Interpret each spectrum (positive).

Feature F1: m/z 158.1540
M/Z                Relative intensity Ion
57.0706            3                  C4H9+
95.0497            1
102.0918           20                 C5H12NO+ (loss of C4H8)
116.1074           1
120.0240           1
134.9727           2
143.0811           1
143.0869           1
158.1541           100                C9H20NO+ (precursor)
Annotation: Likely formula C9H19NO ([M+H]+, ion C9H20NO+). (p = 0.96). tR 609 s.

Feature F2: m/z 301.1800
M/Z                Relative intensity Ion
213.1278           4                  C15H17O+ (loss of C4H8O2)
227.1066           3                  C15H15O2+ (loss of C4H10O)
227.1432           4                  C16H19O+ (loss of C3H6O2)
241.1227           4                  C16H17O2+ (loss of C3H8O)
241.1588           5                  C17H21O+ (loss of C2H4O2)
255.1387           4                  C17H19O2+ (loss of C2H6O)
255.1745           10                 C18H23O+ (loss of CH2O2)
283.1322           5
283.1697           10                 C19H23O2+ (loss of H2O)
301.1795           100                C19H25O3+ (precursor)
Annotation: The ion is C19H25O3+. (p = 1.00). tR 672 s.

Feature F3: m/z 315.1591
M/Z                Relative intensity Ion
241.1227           4                  C16H17O2+ (loss of C3H6O2)
241.1588           5                  C17H21O+ (loss of C2H2O3)
255.1380           7
269.1175           5                  C17H17O3+ (loss of C2H6O)
269.1538           13                 C18H21O2+ (loss of CH2O2)
287.1645           5                  C18H23O3+ (loss of CO)
297.1113           5
297.1483           10
297.1850           5
315.1585           100                C19H23O4+ (precursor)
Annotation: The ion is C19H23O4+. (p = 1.00). tR 569 s.

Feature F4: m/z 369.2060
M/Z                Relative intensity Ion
303.3399           3
309.1485           3
309.1859           4                  C21H25O2+ (loss of C2H4O2)
323.1645           3                  C21H23O3+ (loss of C2H6O)
323.2006           4
341.2117           3                  C22H29O3+ (loss of CO)
351.1591           5
351.1958           7                  C23H27O3+ (loss of H2O)
351.2322           5
369.2055           100                C23H29O4+ (precursor)
Annotation: The ion is C23H29O4+. (p = 0.98). tR 667 s.
Candidates for C23H30O5 [M+H-H2O]+, with the chance of each: Hyrcanogenin, CC12CCC3C(CCC4=CC(O)CCC43C=O)C1(O)CCC2C1=CC(=O)OC1 (15%); Pachygenin, CC12CCC3C(CC=C4CC(O)CCC43C=O)C1(O)CCC2C1=CC(=O)OC1 (7%); something else (78%)

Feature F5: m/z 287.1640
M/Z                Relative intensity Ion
199.1119           4                  C14H15O+ (loss of C4H8O2)
213.1275           5                  C15H17O+ (loss of C3H6O2)
227.1070           5                  C15H15O2+ (loss of C3H8O)
227.1432           6                  C16H19O+ (loss of C2H4O2)
241.1225           7                  C16H17O2+ (loss of C2H6O)
241.1587           8
259.1328           4
269.1177           5
269.1538           8                  C18H21O2+ (loss of H2O)
287.1641           100                C18H23O3+ (precursor)
Annotation: The ion is C18H23O3+. (p = 1.00). tR 618 s.

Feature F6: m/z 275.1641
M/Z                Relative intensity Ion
173.0962           5                  C12H13O+
187.1116           6                  C13H15O+ (loss of C4H8O2)
201.1278           6                  C14H17O+ (loss of C3H6O2)
215.1069           8                  C14H15O2+ (loss of C3H8O)
215.1432           5                  C15H19O+ (loss of C2H4O2)
229.1226           13                 C15H17O2+ (loss of C2H6O)
229.1590           8                  C16H21O+ (loss of CH2O2)
257.1173           6
257.1539           9                  C17H21O2+ (loss of H2O)
275.1642           100                C17H23O3+ (precursor)
Annotation: The ion is C17H23O3+. (p = 1.00). tR 584 s.

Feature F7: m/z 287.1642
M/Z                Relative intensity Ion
199.1118           5                  C14H15O+ (loss of C4H8O2)
213.1277           5                  C15H17O+ (loss of C3H6O2)
227.1069           5                  C15H15O2+ (loss of C3H8O)
227.1431           6                  C16H19O+ (loss of C2H4O2)
241.1226           8                  C16H17O2+ (loss of C2H6O)
241.1590           8                  C17H21O+ (loss of CH2O2)
259.1696           4                  C17H23O2+ (loss of CO)
269.1176           6
269.1538           9                  C18H21O2+ (loss of H2O)
287.1642           100                C18H23O3+ (precursor)
Annotation: The ion is C18H23O3+. (p = 1.00). tR 601 s.

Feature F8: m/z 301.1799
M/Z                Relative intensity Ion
213.1271           4
227.1433           3                  C16H19O+ (loss of C3H6O2)
241.1223           5
241.1586           4
255.1383           6                  C17H19O2+ (loss of C2H6O)
255.1745           6                  C18H23O+ (loss of CH2O2)
259.1330           4                  C16H19O3+ (loss of C3H6)
283.1328           7
283.1694           10                 C19H23O2+ (loss of H2O)
301.1797           100                C19H25O3+ (precursor)
Annotation: The ion is C19H25O3+. (p = 1.00). tR 619 s.

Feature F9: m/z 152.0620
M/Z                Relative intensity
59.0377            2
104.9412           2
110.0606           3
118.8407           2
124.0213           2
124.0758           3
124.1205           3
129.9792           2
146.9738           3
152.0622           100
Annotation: No confident match or formula. tR 640 s.

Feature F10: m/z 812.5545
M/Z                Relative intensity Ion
57.0707            6                  C4H9+
71.0862            7                  C5H11+
95.0861            9                  C7H11+
109.1017           6                  C8H13+
220.0522           6
239.2374           12                 C16H31O+
303.3379           10
313.2738           100                C19H37O3+
539.2875           10
551.5038           39                 C35H67O4+
Annotation: Head-group and chain ions give sulfoquinovosyldiacylglycerol: SQDG 16:0_16:0, C41H78O12S, [M+NH4]+. tR 672 s.

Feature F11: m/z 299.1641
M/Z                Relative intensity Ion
205.0862           5                  C12H13O3+ (loss of C7H10)
225.1273           4
239.1065           5
239.1430           7
243.1016           4                  C15H15O3+ (loss of C4H8)
253.1588           7                  C18H21O+ (loss of CH2O2)
271.1692           4
281.1168           4
281.1537           14                 C19H21O2+ (loss of H2O)
299.1641           100                C19H23O3+ (precursor)
Annotation: The ion is C19H23O3+. May be an in-source fragment. (p = 0.99). tR 628 s.

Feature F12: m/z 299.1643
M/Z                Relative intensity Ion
211.1119           5                  C15H15O+ (loss of C4H8O2)
225.1277           5                  C16H17O+ (loss of C3H6O2)
239.1067           6                  C16H15O2+ (loss of C3H8O)
239.1431           7                  C17H19O+ (loss of C2H4O2)
253.1225           6                  C17H17O2+ (loss of C2H6O)
253.1590           8                  C18H21O+ (loss of CH2O2)
257.1172           5
281.1173           5
281.1539           9                  C19H21O2+ (loss of H2O)
299.1641           100                C19H23O3+ (precursor)
Annotation: The ion is C19H23O3+. (p = 1.00). tR 622 s.

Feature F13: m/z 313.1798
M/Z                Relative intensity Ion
71.0862            4                  C5H11+
95.0862            4                  C7H11+
253.1228           4                  C17H17O2+ (loss of C3H8O)
253.1589           4                  C18H21O+ (loss of C2H4O2)
267.1385           4                  C18H19O2+ (loss of C2H6O)
267.1747           5                  C19H23O+ (loss of CH2O2)
271.1331           4                  C17H19O3+ (loss of C3H6)
295.1333           5
295.1696           6                  C20H23O2+ (loss of H2O)
313.1796           100                C20H25O3+ (precursor)
Annotation: The ion is C20H25O3+. (p = 1.00). tR 664 s.

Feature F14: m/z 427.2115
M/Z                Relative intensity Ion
135.0807           4                  C9H11O+
363.1953           5
367.1904           5
381.1699           7                  C23H25O5+ (loss of C2H6O)
381.2056           8
391.1909           5                  C25H27O4+ (loss of 2 H2O)
409.1653           11
409.2011           17                 C25H29O5+ (loss of H2O)
409.2376           6
427.2108           100                C25H31O6+ (precursor)
Annotation: The ion is C25H31O6+. (p = 0.98). tR 568 s.
Candidates, with the chance of each: Brasilianoid L, C=C1C2CC3(C)C(=C)C4(C(=O)OC(C)C4(O)C3=O)C2(C)CCC12C=CC(=O)OC2(C)C as [M+H]+ (6%); Andibenin A, CC12CC34CCC5(C=CC(=O)OC5(C)C)C(C)(O)C3CC(C)(C1=O)C41COC(=O)C1C2O as [M+H-H2O]+ (4%); andilesin D, CC12CC34CCC5C(C)(C)OC(=O)C=CC5(C)C3CC(C)(C1=O)C41COC(=O)C1C2=O as [M+H]+ (4%); Emeridone D, CC12C=C3C(=O)OCC34C(C)(C1=O)C1OC3CC(=O)C(C)(C)C5CCC4(C2)C1(O)C35C as [M+H]+ (3%); something else (83%)

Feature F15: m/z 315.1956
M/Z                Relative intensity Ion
213.1276           3                  C15H17O+
255.1380           6                  C17H19O2+ (loss of C3H8O)
255.1736           4
269.1540           6                  C18H21O2+ (loss of C2H6O)
269.1902           6                  C19H25O+ (loss of CH2O2)
277.0350           4
297.1480           8
297.1855           10                 C20H25O2+ (loss of H2O)
303.3300           3
315.1953           100                C20H27O3+ (precursor)
Annotation: The ion is C20H27O3+. (p = 0.99). tR 656 s.

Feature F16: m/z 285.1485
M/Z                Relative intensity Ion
225.1275           7                  C16H17O+ (loss of C2H4O2)
229.0861           5                  C14H13O3+ (loss of C4H8)
239.1070           4                  C16H15O2+ (loss of C2H6O)
239.1432           9                  C17H19O+ (loss of CH2O2)
243.1017           4                  C15H15O3+ (loss of C3H6)
243.1382           9                  C16H19O2+ (loss of C2H2O)
257.1533           4
267.1378           8
267.1746           5
285.1485           100                C18H21O3+ (precursor)
Annotation: The ion is C18H21O3+. (p = 1.00). tR 611 s.

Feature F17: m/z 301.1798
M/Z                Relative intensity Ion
197.0445           5
213.1273           4                  C15H17O+ (loss of C4H8O2)
241.1224           4                  C16H17O2+ (loss of C3H8O)
241.1589           5                  C17H21O+ (loss of C2H4O2)
255.1382           5                  C17H19O2+ (loss of C2H6O)
255.1743           10
283.1328           5
283.1696           10                 C19H23O2+ (loss of H2O)
283.2057           3
301.1795           100                C19H25O3+ (precursor)
Annotation: The ion is C19H25O3+. (p = 0.98). tR 664 s.

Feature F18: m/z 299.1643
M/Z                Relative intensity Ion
197.1326           4                  C15H17+
211.1118           4                  C15H15O+ (loss of C4H8O2)
225.1274           4                  C16H17O+ (loss of C3H6O2)
239.1070           5                  C16H15O2+ (loss of C3H8O)
239.1431           9                  C17H19O+ (loss of C2H4O2)
253.1227           5                  C17H17O2+ (loss of C2H6O)
253.1589           8                  C18H21O+ (loss of CH2O2)
281.1173           5
281.1540           10                 C19H21O2+ (loss of H2O)
299.1643           100                C19H23O3+ (precursor)
Annotation: The ion is C19H23O3+. (p = 1.00). tR 612 s.

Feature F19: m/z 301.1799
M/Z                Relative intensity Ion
199.1114           3
213.1271           4
227.1434           4                  C16H19O+ (loss of C3H6O2)
241.1224           5                  C16H17O2+ (loss of C3H8O)
241.1589           5                  C17H21O+ (loss of C2H4O2)
255.1381           7                  C17H19O2+ (loss of C2H6O)
255.1745           10                 C18H23O+ (loss of CH2O2)
283.1327           6
283.1693           9                  C19H23O2+ (loss of H2O)
301.1795           100                C19H25O3+ (precursor)
Annotation: The ion is C19H25O3+. (p = 1.00). tR 657 s.

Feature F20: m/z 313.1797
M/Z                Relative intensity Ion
225.1275           4                  C16H17O+ (loss of C4H8O2)
239.1431           4                  C17H19O+ (loss of C3H6O2)
253.1220           4
253.1586           4
267.1378           5
267.1742           7
285.1849           4
295.1323           5
295.1696           9                  C20H23O2+ (loss of H2O)
313.1795           100                C20H25O3+ (precursor)
Annotation: The ion is C20H25O3+. (p = 1.00). tR 658 s.

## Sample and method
Acquired on: Orbitrap QExactive HF
Preparation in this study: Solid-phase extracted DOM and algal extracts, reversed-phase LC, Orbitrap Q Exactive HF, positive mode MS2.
Run type: standard
Material: Suwannee River NOM reference standard
Data set: DOM Interlab-LCMS 2021 - lab15
MassIVE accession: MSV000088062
